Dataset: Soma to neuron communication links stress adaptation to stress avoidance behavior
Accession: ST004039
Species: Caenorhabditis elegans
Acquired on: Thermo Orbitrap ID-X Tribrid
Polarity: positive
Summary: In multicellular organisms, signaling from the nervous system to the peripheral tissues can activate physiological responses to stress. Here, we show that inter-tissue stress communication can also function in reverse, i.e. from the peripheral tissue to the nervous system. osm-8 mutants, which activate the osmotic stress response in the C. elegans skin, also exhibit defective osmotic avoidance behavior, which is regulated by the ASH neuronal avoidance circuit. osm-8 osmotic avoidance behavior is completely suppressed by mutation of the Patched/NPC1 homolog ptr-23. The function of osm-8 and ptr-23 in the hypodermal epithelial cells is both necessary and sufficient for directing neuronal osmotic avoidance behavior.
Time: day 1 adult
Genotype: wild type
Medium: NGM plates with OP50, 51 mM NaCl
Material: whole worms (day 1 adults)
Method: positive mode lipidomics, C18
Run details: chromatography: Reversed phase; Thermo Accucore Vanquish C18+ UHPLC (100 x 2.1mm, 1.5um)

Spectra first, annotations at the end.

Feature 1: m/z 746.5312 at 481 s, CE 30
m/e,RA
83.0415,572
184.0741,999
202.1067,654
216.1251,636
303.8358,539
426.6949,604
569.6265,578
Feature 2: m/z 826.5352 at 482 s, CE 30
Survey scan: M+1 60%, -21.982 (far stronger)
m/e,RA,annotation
146.9817,492,C2H5NaO4P+
184.0734,93,
621.4865,96,C41H65O4+
643.4698,999,
644.4736,95,
767.4617,220,C43H69NaO8P+ (loss of C3H9N)
826.5344,108,C46H78NNaO8P+ (precursor)
Feature 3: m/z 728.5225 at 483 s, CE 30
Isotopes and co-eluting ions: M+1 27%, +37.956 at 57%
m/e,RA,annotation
184.0732,999,C5H15NO4P+
Feature 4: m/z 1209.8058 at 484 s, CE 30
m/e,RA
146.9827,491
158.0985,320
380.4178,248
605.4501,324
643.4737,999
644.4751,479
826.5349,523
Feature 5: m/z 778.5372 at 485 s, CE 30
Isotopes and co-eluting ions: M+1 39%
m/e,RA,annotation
86.0965,43,C5H12N+
184.0732,999,C5H15NO4P+
Feature 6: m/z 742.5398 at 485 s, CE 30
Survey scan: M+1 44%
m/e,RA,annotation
184.0732,999,C5H15NO4P+
Feature 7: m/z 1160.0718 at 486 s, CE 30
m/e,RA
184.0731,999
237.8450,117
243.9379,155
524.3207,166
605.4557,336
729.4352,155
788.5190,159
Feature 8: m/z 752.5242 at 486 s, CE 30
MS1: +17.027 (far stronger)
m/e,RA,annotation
141.9442,100,
168.2005,130,
184.0733,999,C5H15NO4P+
583.4740,212,C41H61NO+•
629.3488,108,
Feature 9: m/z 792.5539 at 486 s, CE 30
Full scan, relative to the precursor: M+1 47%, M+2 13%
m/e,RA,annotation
184.0734,999,C5H15NO4P+
Feature 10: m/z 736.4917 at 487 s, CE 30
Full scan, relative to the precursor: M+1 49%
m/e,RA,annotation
81.0699,233,C6H9+
91.0546,159,C7H7+
97.1008,162,C7H13+
225.9376,126,
270.9568,127,
311.2578,768,C19H35O3+
353.4010,125,
473.8846,157,
595.4734,999,
596.4778,239,
Feature 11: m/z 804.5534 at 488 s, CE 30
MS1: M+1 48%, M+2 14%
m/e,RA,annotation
184.0734,999,C5H15NO4P+
Feature 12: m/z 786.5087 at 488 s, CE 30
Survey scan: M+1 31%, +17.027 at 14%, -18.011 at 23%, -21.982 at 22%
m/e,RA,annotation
86.0962,216,C5H12N+
91.0544,348,C7H7+
93.0696,187,C7H9+
95.0854,306,C7H11+
105.0699,375,C8H9+
109.1013,159,C8H13+
119.0854,335,C9H11+
121.1011,283,C9H13+
123.0805,176,C8H11O+
131.0860,379,C10H11+
133.1010,201,C10H13+
145.1012,174,C11H13+
147.1166,161,C11H15+
157.1021,127,
184.0728,793,C5H15NO4P+
203.1791,269,C15H23+
204.0847,124,
207.1630,167,
359.2600,234,C26H33N+•
361.2743,407,
404.2782,150,C24H38NO4+
524.3142,176,
645.4888,999,C39H68NO4P+•
Feature 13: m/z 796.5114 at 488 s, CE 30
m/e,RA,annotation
86.0966,89,C5H12N+
146.9816,84,
184.0731,999,C5H15NO4P+
185.0770,168,
186.0775,117,
187.0816,45,
460.4254,44,
524.3162,71,
623.5021,54,C41H67O4+ (loss of C2H8NO6P)
643.4705,56,
Feature 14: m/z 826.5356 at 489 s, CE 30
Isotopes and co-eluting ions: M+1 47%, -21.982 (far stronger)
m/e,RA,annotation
146.9817,552,C2H5NaO4P+
184.0732,460,
621.4888,76,
643.4695,999,
644.4743,100,
767.4620,230,C43H69NaO8P+ (loss of C3H9N)
826.5321,110,C46H78NNaO8P+ (precursor)
Feature 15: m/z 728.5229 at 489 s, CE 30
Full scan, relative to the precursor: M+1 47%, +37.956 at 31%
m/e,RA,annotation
184.0732,999,C5H15NO4P+
Feature 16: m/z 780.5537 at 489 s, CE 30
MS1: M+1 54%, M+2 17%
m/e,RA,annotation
184.0733,999,C5H15NO4P+
Feature 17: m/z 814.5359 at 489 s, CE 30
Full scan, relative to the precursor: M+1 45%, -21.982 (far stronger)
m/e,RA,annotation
86.0963,250,C5H12N+
146.9817,705,C2H5NaO4P+
184.0730,417,
325.2749,51,
609.4890,88,
631.4691,999,
632.4743,79,
755.4607,292,C42H69NaO8P+ (loss of C3H9N)
814.5403,145,C45H78NNaO8P+ (precursor)
Feature 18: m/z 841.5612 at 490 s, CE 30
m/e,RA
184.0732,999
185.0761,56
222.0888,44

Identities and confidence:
1 (746.5312): No confident match or formula.
2 (826.5352): Likely formula C46H78NO8P ([M+Na]+, ion C46H78NNaO8P+). Class: Glycerophospholipids.
3 (728.5225): phosphatidylcholine; PC 32:3; C40H74NO8P; [M+H]+. Sum composition; the individual chains are not resolved.
4 (1209.8058): Unknown.
5 (778.5372): Lipid: PC 36:6 (C44H76NO8P, [M+H]+). Only the total of carbons and double bonds is known.
6 (742.5398): Composition C41H77NO8P+; not identified further. Class: Glycerophospholipids. Estimated probability 1.00.
7 (1160.0718): Unknown.
8 (752.5242): PC 34:5, C42H74NO8P, [M+H]+; phosphatidylcholine by its class-specific fragments.
9 (792.5539): Ion formula probably C45H79NO8P+.
10 (736.4917): Fragments are those of a phosphatidylethanolamine. Mass fits PE 36:6, C41H70NO8P, as [M+H]+.
11 (804.5534): Lipid PC 38:7 (C46H78NO8P, [M+H]+); chains and positions are not fixed.
12 (786.5087): Composition C45H73NO8P+; not identified further. Class: Glycerophospholipids. Estimated probability 1.00.
13 (796.5114): Composition C43H75NO10P+; not identified further. Estimated probability 0.98.
Candidates for C43H75NO10P [M]+, with the chance of each: CCCc1cc(C)c(CCCCCCCCC(=O)OCC(COP(=O)(O)OCC[N+](C)(C)C)OC(=O)CCCCCCCCc2oc(CCC)c(C)c2C)o1 (in silico): 6% | CCCc1cc(C)c(CCCCCCCCC(=O)OC(COC(=O)CCCCCCCCc2oc(CCC)c(C)c2C)COP(=O)(O)OCC[N+](C)(C)C)o1 (in silico): 5% | other: 89%
14 (826.5356): Likely formula C46H78NO8P ([M+Na]+, ion C46H78NNaO8P+). Class: Glycerophospholipids.
15 (728.5229): phosphatidylcholine; PC 32:3; C40H74NO8P; [M+H]+.
16 (780.5537): Likely formula C44H78NO8P ([M+H]+, ion C44H79NO8P+). Class: Glycerophospholipids. Estimated probability 1.00.
17 (814.5359): Likely formula C45H78NO8P ([M+Na]+, ion C45H78NNaO8P+).
18 (841.5612): Unknown.
